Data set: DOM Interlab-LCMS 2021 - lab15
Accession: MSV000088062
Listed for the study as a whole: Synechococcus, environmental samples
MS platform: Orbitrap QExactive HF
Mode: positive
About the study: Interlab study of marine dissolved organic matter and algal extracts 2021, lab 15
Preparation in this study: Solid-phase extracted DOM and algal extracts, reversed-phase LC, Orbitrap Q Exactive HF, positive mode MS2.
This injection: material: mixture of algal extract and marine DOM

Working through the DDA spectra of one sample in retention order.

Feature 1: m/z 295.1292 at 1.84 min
122.072 / 2, 123.079 / 3, 137.095 / 2, 205.097 / 2 [C11H13N2O2+ loss of C3H6O3], 220.149 / 1, 231.113 / 2 [C13H15N2O2+ loss of CH2O2 + H2O],
233.092 / 1 [C12H13N2O3+ loss of C2H6O2], 233.129 / 3 [C13H17N2O2+ loss of CH2O3], 235.108 / 3 [C12H15N2O3+ loss of C2H4O2], 249.088 / 2 [C12H13N2O4+ loss of C2H6O], 249.123 / 5 [C13H17N2O3+ loss of CH2O2], 251.139 / 2 [C13H19N2O3+ loss of CO2],
259.108 / 4 [C14H15N2O3+ loss of 2 H2O], 263.102 / 2, 277.083 / 4, 277.119 / 18 [C14H17N2O4+ loss of H2O], 277.153 / 3, 295.129 / 100 [C14H19N2O5+ (precursor)]
Annotation?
Ion formula C14H19N2O5+; adduct and structure open. Confidence 0.95.

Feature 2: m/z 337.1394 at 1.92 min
245.092 / 2 [C13H13N2O3+ loss of C3H8O3], 261.124 / 2 [C14H17N2O3+ loss of C2H4O3], 263.103 / 2 [C13H15N2O4+ loss of C3H6O2], 273.123 / 2 [C15H17N2O3+ loss of CH2O2 + H2O], 275.139 / 2 [C15H19N2O3+ loss of CH2O3], 277.083 / 2 [C13H13N2O5+ loss of C3H8O],
277.119 / 2 [C14H17N2O4+ loss of C2H4O2], 291.098 / 4 [C14H15N2O5+ loss of C2H6O], 291.134 / 5 [C15H19N2O4+ loss of CH2O2], 293.150 / 2 [C15H21N2O4+ loss of CO2], 301.118 / 3 [C16H17N2O4+ loss of 2 H2O], 303.337 / 2,
309.111 / 2, 319.093 / 5, 319.129 / 18 [C16H19N2O5+ loss of H2O], 319.166 / 2, 320.113 / 2 [C16H18NO6+ loss of NH3], 337.140 / 100 [C16H21N2O6+ (precursor)]
Which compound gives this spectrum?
Best ion formula, uncertain: C16H21N2O6+. Confidence 0.85.

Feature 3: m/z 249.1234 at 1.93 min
175.075 / 1 [C11H11O2+ loss of C2H6N2O], 187.123 / 2 [C12H15N2+ loss of CH2O3], 189.091 / 1 [C12H13O2+ loss of CH4N2O], 189.102 / 1 [C11H13N2O+ loss of C2H4O2], 203.070 / 1, 203.081 / 1 [C11H11N2O2+ loss of C2H6O],
203.118 / 1 [C12H15N2O+ loss of CH2O2], 204.102 / 1 [C12H14NO2+ loss of CH3NO], 205.097 / 1 [C11H13N2O2+ loss of C2H4O], 205.134 / 2 [C12H17N2O+ loss of CO2], 217.097 / 1 [C12H13N2O2+ loss of CH4O], 220.813 / 1,
221.093 / 1 [C11H13N2O3+ loss of C2H4], 221.128 / 2 [C12H17N2O2+ loss of CO], 231.076 / 2, 231.112 / 6 [C13H15N2O2+ loss of H2O], 232.096 / 1, 249.123 / 100 [C13H17N2O3+ (precursor)]
Best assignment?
Ion formula C13H17N2O3+; adduct and structure open. Confidence 0.94.

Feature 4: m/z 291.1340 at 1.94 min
134.060 / 2 [C8H8NO+], 179.082 / 2 [C9H11N2O2+], 202.086 / 1 [C12H12NO2+ loss of C3H7NO2], 216.138 / 1 [C14H18NO+ loss of CHNO3], 231.114 / 2 [C13H15N2O2+ loss of C2H4O2], 245.081 / 2 [C14H13O4+ loss of CH6N2],
245.093 / 1 [C13H13N2O3+ loss of C2H6O], 245.129 / 2 [C14H17N2O2+ loss of CH2O2], 246.113 / 1 [C14H16NO3+ loss of CH3NO], 247.108 / 6 [C13H15N2O3+ loss of C2H4O], 247.145 / 1 [C14H19N2O2+ loss of CO2], 259.109 / 1 [C14H15N2O3+ loss of CH4O],
263.103 / 2 [C13H15N2O4+ loss of C2H4], 263.139 / 1 [C14H19N2O3+ loss of CO], 273.088 / 3, 273.123 / 9 [C15H17N2O3+ loss of H2O], 274.107 / 1 [C15H16NO4+ loss of NH3], 291.133 / 100 [C15H19N2O4+ (precursor)]
Identity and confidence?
Ion formula C15H19N2O4+; adduct and structure open. Confidence 0.98.

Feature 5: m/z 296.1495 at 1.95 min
88.040 / 10 [C3H6NO2+], 126.055 / 1 [C6H8NO2+], 149.096 / 2 [C10H13O+], 151.075 / 2 [C9H11O2+], 160.076 / 1 [C10H10NO+], 176.107 / 2 [C11H14NO+],
178.087 / 3 [C10H12NO2+], 190.123 / 1 [C12H16NO+], 191.107 / 1 [C12H15O2+], 194.118 / 2 [C11H16NO2+], 236.128 / 6 [C13H18NO3+ loss of C2H4O2], 238.107 / 8 [C12H16NO4+ loss of C3H6O],
250.107 / 2 [C13H16NO4+ loss of C2H6O], 254.138 / 2 [C13H20NO4+ loss of C2H2O], 278.102 / 3, 278.137 / 3, 278.174 / 2, 296.149 / 100 [C15H22NO5+ (precursor)]
Which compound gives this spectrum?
Ion formula C15H22NO5+; adduct and structure open. Confidence 0.99.

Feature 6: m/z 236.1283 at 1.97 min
162.091 / 2 [C10H12NO+ loss of C3H6O2], 164.107 / 1 [C10H14NO+ loss of C3H4O2], 176.071 / 2 [C10H10NO2+ loss of C3H8O], 176.107 / 1 [C11H14NO+ loss of C2H4O2], 178.087 / 1 [C10H12NO2+ loss of C3H6O], 190.086 / 3 [C11H12NO2+ loss of C2H6O],
190.122 / 2 [C12H16NO+ loss of CH2O2], 192.066 / 1 [C10H10NO3+ loss of C3H8], 192.102 / 2 [C11H14NO2+ loss of C2H4O], 194.082 / 1 [C10H12NO3+ loss of C3H6], 194.118 / 1 [C11H16NO2+ loss of C2H2O], 208.097 / 2 [C11H14NO3+ loss of C2H4],
218.081 / 4, 218.101 / 1, 218.118 / 5 [C13H16NO2+ loss of H2O], 218.154 / 1, 221.105 / 1 [C12H15NO3+•], 236.128 / 100 [C13H18NO3+ (precursor)]
Best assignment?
Ion formula C13H18NO3+; adduct and structure open. Confidence 1.00.

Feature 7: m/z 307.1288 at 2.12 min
131.090 / 1, 162.091 / 1 [C10H12NO+], 219.113 / 1 [C12H15N2O2+ loss of C3H4O3], 229.097 / 3 [C13H13N2O2+ loss of C2H6O3], 243.113 / 2 [C14H15N2O2+ loss of CH2O2 + H2O], 245.129 / 4 [C14H17N2O2+ loss of CH2O3],
247.108 / 3 [C13H15N2O3+ loss of C2H4O2], 261.124 / 5 [C14H17N2O3+ loss of CH2O2], 262.107 / 1 [C14H16NO4+ loss of CH3NO], 263.139 / 2 [C14H19N2O3+ loss of CO2], 271.107 / 2 [C15H15N2O3+ loss of 2 H2O], 279.098 / 1 [C13H15N2O5+ loss of C2H4],
279.134 / 1 [C14H19N2O4+ loss of CO], 289.082 / 2, 289.119 / 21 [C15H17N2O4+ loss of H2O], 289.155 / 2, 303.344 / 2, 307.129 / 100 [C15H19N2O5+ (precursor)]
Best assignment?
Ion formula C15H19N2O5+; adduct and structure open. Confidence 1.00.

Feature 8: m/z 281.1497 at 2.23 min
177.103 / 1, 219.113 / 1, 221.092 / 3 [C11H13N2O3+ loss of C3H8O], 221.128 / 1, 235.108 / 1 [C12H15N2O3+ loss of C2H6O], 237.123 / 1 [C12H17N2O3+ loss of C2H4O],
245.093 / 1, 245.129 / 17 [C14H17N2O2+ loss of 2 H2O], 263.104 / 2, 263.139 / 18 [C14H19N2O3+ loss of H2O], 281.150 / 100 [C14H21N2O4+ (precursor)]
What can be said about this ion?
Ion formula C14H21N2O4+; adduct and structure open. Confidence 0.99.
Structure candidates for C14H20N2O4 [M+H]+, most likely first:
NCCCC(NC(Cc1ccccc1)C(=O)O)C(=O)O (16%)
2,5-bis(propylamino)terephthalic acid, CCCNc1cc(C(=O)O)c(NCCC)cc1C(=O)O (9%)
none of these (75%)

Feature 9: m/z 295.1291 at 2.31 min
217.097 / 1, 231.113 / 2 [C13H15N2O2+ loss of CH2O2 + H2O], 233.092 / 2 [C12H13N2O3+ loss of C2H6O2], 233.128 / 3 [C13H17N2O2+ loss of CH2O3], 235.108 / 3 [C12H15N2O3+ loss of C2H4O2], 249.089 / 2,
249.124 / 3 [C13H17N2O3+ loss of CH2O2], 250.107 / 2, 251.138 / 2, 259.071 / 2, 259.108 / 3 [C14H15N2O3+ loss of 2 H2O], 263.102 / 3,
267.100 / 2, 267.135 / 2 [C13H19N2O4+ loss of CO], 277.082 / 3, 277.119 / 11 [C14H17N2O4+ loss of H2O], 277.154 / 3, 295.129 / 100 [C14H19N2O5+ (precursor)]
What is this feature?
Ion formula C14H19N2O5+; adduct and structure open. Confidence 0.95.

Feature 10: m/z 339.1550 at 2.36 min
111.045 / 1 [C6H7O2+], 230.082 / 1 [C13H12NO3+], 232.097 / 2 [C13H14NO3+], 247.108 / 3 [C13H15N2O3+ loss of C3H8O3], 265.085 / 2, 275.139 / 2 [C15H19N2O3+ loss of CH2O2 + H2O],
279.134 / 2 [C14H19N2O4+ loss of C2H4O2], 293.081 / 2, 293.113 / 6 [C14H17N2O5+ loss of C2H6O], 295.130 / 2 [C14H19N2O5+ loss of C2H4O], 303.099 / 1, 303.135 / 1 [C16H19N2O4+ loss of 2 H2O],
303.340 / 3, 307.130 / 2 [C15H19N2O5+ loss of CH4O], 321.109 / 7, 321.144 / 8 [C16H21N2O5+ loss of H2O], 322.127 / 1, 339.156 / 100 [C16H23N2O6+ (precursor)]
What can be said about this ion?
Ion formula C16H23N2O6+; adduct and structure open. Confidence 0.93.

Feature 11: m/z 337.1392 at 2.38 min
205.097 / 2 [C11H13N2O2+], 219.254 / 3, 263.104 / 2 [C13H15N2O4+ loss of C3H6O2], 273.123 / 2 [C15H17N2O3+ loss of CH2O2 + H2O], 275.139 / 2 [C15H19N2O3+ loss of CH2O3], 277.118 / 3 [C14H17N2O4+ loss of C2H4O2],
291.100 / 4, 291.135 / 5 [C15H19N2O4+ loss of CH2O2], 293.149 / 3 [C15H21N2O4+ loss of CO2], 301.118 / 3 [C16H17N2O4+ loss of 2 H2O], 303.334 / 4, 305.113 / 2 [C15H17N2O5+ loss of CH4O],
309.110 / 2 [C14H17N2O6+ loss of C2H4], 319.093 / 3, 319.129 / 13 [C16H19N2O5+ loss of H2O], 319.166 / 3, 320.112 / 2, 337.139 / 100 [C16H21N2O6+ (precursor)]
Annotation?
Best ion formula, uncertain: C16H21N2O6+. Confidence 0.85.

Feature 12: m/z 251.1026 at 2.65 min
161.107 / 1 [C10H13N2+ loss of C2H2O4], 163.075 / 1 [C10H11O2+ loss of C2H4N2O2], 189.102 / 1 [C11H13N2O+ loss of CH2O3], 191.081 / 2 [C10H11N2O2+ loss of C2H4O2], 191.118 / 1, 205.086 / 1,
205.097 / 2 [C11H13N2O2+ loss of CH2O2], 207.113 / 1 [C11H15N2O2+ loss of CO2], 215.118 / 1, 219.076 / 1 [C11H11N2O3+ loss of CH4O], 219.113 / 2, 220.789 / 1,
223.076 / 1, 223.110 / 2, 233.092 / 11 [C12H13N2O3+ loss of H2O], 233.128 / 5, 234.112 / 1, 251.103 / 100 [C12H15N2O4+ (precursor)]
What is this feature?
Ion formula C12H15N2O4+; adduct and structure open. Confidence 0.99.
